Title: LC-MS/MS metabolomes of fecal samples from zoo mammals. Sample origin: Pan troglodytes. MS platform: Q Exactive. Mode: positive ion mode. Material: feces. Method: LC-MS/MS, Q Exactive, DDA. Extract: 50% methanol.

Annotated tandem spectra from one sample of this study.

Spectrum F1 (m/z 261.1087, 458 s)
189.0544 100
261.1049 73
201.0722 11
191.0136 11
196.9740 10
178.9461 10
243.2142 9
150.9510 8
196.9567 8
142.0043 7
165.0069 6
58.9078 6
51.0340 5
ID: No confident match or formula.

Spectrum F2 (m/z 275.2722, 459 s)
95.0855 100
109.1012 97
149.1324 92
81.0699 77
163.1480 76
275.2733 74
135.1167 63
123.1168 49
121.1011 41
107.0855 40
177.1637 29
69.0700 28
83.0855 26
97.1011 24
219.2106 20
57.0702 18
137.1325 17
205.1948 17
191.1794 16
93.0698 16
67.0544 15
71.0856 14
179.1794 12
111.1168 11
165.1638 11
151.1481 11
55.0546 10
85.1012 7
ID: Composition C20H35+; not identified further.
Annotated peaks: m/z 55.0546 C4H7+; m/z 57.0702 C4H9+; m/z 67.0544 C5H7+; m/z 69.0700 C5H9+; m/z 71.0856 C5H11+; m/z 81.0699 C6H9+; m/z 83.0855 C6H11+; m/z 85.1012 C6H13+; m/z 93.0698 C7H9+; m/z 95.0855 C7H11+; m/z 97.1011 C7H13+; m/z 107.0855 C8H11+; m/z 109.1012 C8H13+; m/z 111.1168 C8H15+; m/z 121.1011 C9H13+; m/z 123.1168 C9H15+; m/z 135.1167 C10H15+; m/z 137.1325 C10H17+; m/z 149.1324 C11H17+; m/z 151.1481 C11H19+; m/z 163.1480 C12H19+; m/z 165.1638 C12H21+; m/z 177.1637 C13H21+ loss of C7H14; m/z 179.1794 C13H23+ loss of C7H12; m/z 191.1794 C14H23+ loss of C6H12; m/z 205.1948 C15H25+ loss of C5H10; m/z 219.2106 C16H27+ loss of C4H8; m/z 275.2733 precursor

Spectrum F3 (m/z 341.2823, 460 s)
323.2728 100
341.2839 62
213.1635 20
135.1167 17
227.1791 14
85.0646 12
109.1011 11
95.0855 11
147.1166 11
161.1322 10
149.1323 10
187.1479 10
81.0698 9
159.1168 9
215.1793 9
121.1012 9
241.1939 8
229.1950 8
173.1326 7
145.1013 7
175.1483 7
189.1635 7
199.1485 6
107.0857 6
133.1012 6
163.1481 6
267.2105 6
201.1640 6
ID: Composition C24H37O+; not identified further. Likely class: Steroids and steroid derivatives.
Annotated peaks: m/z 81.0698 C6H9+; m/z 85.0646 C5H9O+; m/z 95.0855 C7H11+; m/z 107.0857 C8H11+; m/z 109.1011 C8H13+; m/z 121.1012 C9H13+; m/z 133.1012 C10H13+; m/z 135.1167 C10H15+; m/z 145.1013 C11H13+; m/z 147.1166 C11H15+; m/z 149.1323 C11H17+; m/z 159.1168 C12H15+; m/z 161.1322 C12H17+; m/z 163.1481 C12H19+; m/z 173.1326 C13H17+; m/z 175.1483 C13H19+; m/z 187.1479 C14H19+; m/z 189.1635 C14H21+; m/z 199.1485 C15H19+; m/z 201.1640 C15H21+; m/z 213.1635 C16H21+; m/z 215.1793 C16H23+; m/z 227.1791 C17H23+; m/z 229.1950 C17H25+; m/z 267.2105 C20H27+ loss of C4H10O; m/z 323.2728 C24H35+ loss of H2O; m/z 341.2839 precursor
Structure candidates, most likely first: CC(CCC=O)C1CCC2C3CCC4CC(O)CCC4(C)C3=CCC12C as [M+H-H2O]+, p=0.04; CC(=O)CCCC1CCC2C3CC=C4CC(O)CCC4(C)C3CCC12C as [M+H-H2O]+, p=0.03; Lithocholic acid, CC(CCC(=O)O)C1CCC2C3CCC4CC(O)CCC4(C)C3CCC12C as [M+H-2H2O]+, p=0.03; other, p=0.90

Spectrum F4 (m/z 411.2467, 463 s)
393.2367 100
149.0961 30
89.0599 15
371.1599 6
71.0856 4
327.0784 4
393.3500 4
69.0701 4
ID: Ion C21H35N2O6+; neutral C21H34N2O6, RDBE 6; structure open.
Annotated peaks: m/z 69.0701 C5H9+; m/z 71.0856 C5H11+; m/z 149.0961 C10H13O+; m/z 393.2367 C21H33N2O5+ loss of H2O

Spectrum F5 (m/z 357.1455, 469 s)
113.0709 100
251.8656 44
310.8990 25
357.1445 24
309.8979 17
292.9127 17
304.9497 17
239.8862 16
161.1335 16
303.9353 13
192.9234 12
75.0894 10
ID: Unassigned.

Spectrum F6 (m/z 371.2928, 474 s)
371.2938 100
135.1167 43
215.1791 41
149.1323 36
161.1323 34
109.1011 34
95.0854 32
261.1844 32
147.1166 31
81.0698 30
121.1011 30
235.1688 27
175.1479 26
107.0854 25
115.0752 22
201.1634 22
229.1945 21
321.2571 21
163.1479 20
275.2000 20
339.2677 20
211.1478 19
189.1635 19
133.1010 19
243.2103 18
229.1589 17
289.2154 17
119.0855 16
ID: Composition C25H39O2+; not identified further.
Annotated peaks: m/z 81.0698 C6H9+; m/z 95.0854 C7H11+; m/z 107.0854 C8H11+; m/z 109.1011 C8H13+; m/z 115.0752 C6H11O2+; m/z 119.0855 C9H11+; m/z 121.1011 C9H13+; m/z 133.1010 C10H13+; m/z 135.1167 C10H15+; m/z 147.1166 C11H15+; m/z 149.1323 C11H17+; m/z 161.1323 C12H17+; m/z 163.1479 C12H19+; m/z 175.1479 C13H19+; m/z 189.1635 C14H21+; m/z 201.1634 C15H21+; m/z 211.1478 C16H19+; m/z 215.1791 C16H23+; m/z 229.1589 C16H21O+; m/z 229.1945 C17H25+; m/z 235.1688 C15H23O2+; m/z 243.2103 C18H27+; m/z 261.1844 C17H25O2+; m/z 275.2000 C18H27O2+ loss of C7H12; m/z 289.2154 C19H29O2+ loss of C6H10; m/z 321.2571 C24H33+ loss of CH6O2; m/z 339.2677 C24H35O+ loss of CH4O; m/z 371.2938 precursor

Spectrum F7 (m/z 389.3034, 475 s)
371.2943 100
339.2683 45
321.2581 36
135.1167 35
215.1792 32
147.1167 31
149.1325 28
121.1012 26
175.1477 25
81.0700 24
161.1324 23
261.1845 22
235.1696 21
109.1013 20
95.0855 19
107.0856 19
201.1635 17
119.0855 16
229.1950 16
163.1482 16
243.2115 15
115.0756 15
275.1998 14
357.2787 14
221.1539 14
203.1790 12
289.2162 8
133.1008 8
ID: Composition C25H41O3+; not identified further. Likely class: Steroids and steroid derivatives.
Annotated peaks: m/z 81.0700 C6H9+; m/z 95.0855 C7H11+; m/z 107.0856 C8H11+; m/z 109.1013 C8H13+; m/z 115.0756 C6H11O2+; m/z 119.0855 C9H11+; m/z 121.1012 C9H13+; m/z 133.1008 C10H13+; m/z 135.1167 C10H15+; m/z 147.1167 C11H15+; m/z 149.1325 C11H17+; m/z 161.1324 C12H17+; m/z 163.1482 C12H19+; m/z 175.1477 C13H19+; m/z 201.1635 C15H21+; m/z 203.1790 C15H23+; m/z 215.1792 C16H23+; m/z 221.1539 C14H21O2+; m/z 229.1950 C17H25+; m/z 235.1696 C15H23O2+; m/z 243.2115 C18H27+; m/z 261.1845 C17H25O2+; m/z 275.1998 C18H27O2+; m/z 289.2162 C19H29O2+; m/z 321.2581 C24H33+ loss of CH8O3; m/z 339.2683 C24H35O+ loss of CH6O2; m/z 357.2787 C24H37O2+ loss of CH4O; m/z 371.2943 C25H39O2+ loss of H2O
Structure candidates for C25H42O4 [M+H-H2O]+, most likely first: Methyl Deoxycholate, COC(=O)CCC(C)C1CCC2C3CCC4CC(O)CCC4(C)C3CC(O)C12C, p=0.23; COC1CCC2(C)C(CCC3C2CC(O)C2(C)C(C(C)CCC(=O)O)CCC32)C1, p=0.03; other, p=0.74

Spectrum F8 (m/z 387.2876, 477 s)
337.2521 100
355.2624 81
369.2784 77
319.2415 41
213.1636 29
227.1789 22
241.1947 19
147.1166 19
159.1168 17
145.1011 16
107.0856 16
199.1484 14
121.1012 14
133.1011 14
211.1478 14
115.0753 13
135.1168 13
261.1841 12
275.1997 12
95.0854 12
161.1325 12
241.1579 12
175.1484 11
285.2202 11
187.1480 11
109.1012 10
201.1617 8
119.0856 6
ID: Composition C25H39O3+; not identified further. Likely class: Steroids and steroid derivatives.
Annotated peaks: m/z 95.0854 C7H11+; m/z 107.0856 C8H11+; m/z 109.1012 C8H13+; m/z 115.0753 C6H11O2+; m/z 119.0856 C9H11+; m/z 121.1012 C9H13+; m/z 133.1011 C10H13+; m/z 135.1168 C10H15+; m/z 145.1011 C11H13+; m/z 147.1166 C11H15+; m/z 159.1168 C12H15+; m/z 161.1325 C12H17+; m/z 175.1484 C13H19+; m/z 187.1480 C14H19+; m/z 199.1484 C15H19+; m/z 211.1478 C16H19+; m/z 213.1636 C16H21+; m/z 227.1789 C17H23+; m/z 241.1579 C17H21O+; m/z 241.1947 C18H25+; m/z 261.1841 C17H25O2+; m/z 275.1997 C18H27O2+; m/z 285.2202 C20H29O+; m/z 319.2415 C24H31+ loss of CH8O3; m/z 337.2521 C24H33O+ loss of CH6O2; m/z 355.2624 C24H35O2+ loss of CH4O; m/z 369.2784 C25H37O2+ loss of H2O

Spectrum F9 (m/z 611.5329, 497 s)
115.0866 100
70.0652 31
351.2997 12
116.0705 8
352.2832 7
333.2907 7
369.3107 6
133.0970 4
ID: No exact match. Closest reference: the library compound, CCCCCCCCCCCCCCC(=O)OC(CCCCCCC)CCCCCCC(=O)NC(CCCN)C(=O)O ([M+H]+ 597.5201), shifted by +14.0157 (+CH2). Likely C36H70N2O5, observed as [M+H]+. Likely change: one more CH2 (methylated form or homolog). Treat the relationship as a lead only.
Annotated peaks: m/z 70.0652 C4H8N+; m/z 115.0866 C5H11N2O+; m/z 116.0705 C5H10NO2+; m/z 133.0970 C5H13N2O2+; m/z 333.2907 C21H37N2O+; m/z 351.2997 C21H39N2O2+; m/z 352.2832 C21H38NO3+; m/z 369.3107 C21H41N2O3+

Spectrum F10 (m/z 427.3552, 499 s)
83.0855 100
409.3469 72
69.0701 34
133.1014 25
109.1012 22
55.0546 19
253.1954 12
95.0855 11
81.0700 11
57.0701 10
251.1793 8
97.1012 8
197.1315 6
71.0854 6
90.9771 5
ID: Composition C29H47O2+; not identified further. Likely class: Steroids and steroid derivatives.
Annotated peaks: m/z 55.0546 C4H7+; m/z 57.0701 C4H9+; m/z 69.0701 C5H9+; m/z 71.0854 C5H11+; m/z 81.0700 C6H9+; m/z 83.0855 C6H11+; m/z 95.0855 C7H11+; m/z 97.1012 C7H13+; m/z 109.1012 C8H13+; m/z 133.1014 C10H13+; m/z 197.1315 C15H17+; m/z 253.1954 C19H25+; m/z 409.3469 C29H45O+ loss of H2O

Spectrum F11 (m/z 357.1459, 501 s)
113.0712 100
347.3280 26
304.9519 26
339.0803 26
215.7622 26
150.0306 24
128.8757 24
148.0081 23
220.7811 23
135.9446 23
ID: No confident match or formula.

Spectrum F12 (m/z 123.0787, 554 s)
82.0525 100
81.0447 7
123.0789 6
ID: Unknown.

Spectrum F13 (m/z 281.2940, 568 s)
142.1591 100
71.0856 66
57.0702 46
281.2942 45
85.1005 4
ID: Ion C18H37N2+, likely [M+H]+ of C18H36N2; structure open. Likely class: Organonitrogen compounds.
Annotated peaks: m/z 57.0702 C4H9+; m/z 71.0856 C5H11+; m/z 85.1005 C6H13+; m/z 142.1591 C9H20N+; m/z 281.2942 precursor
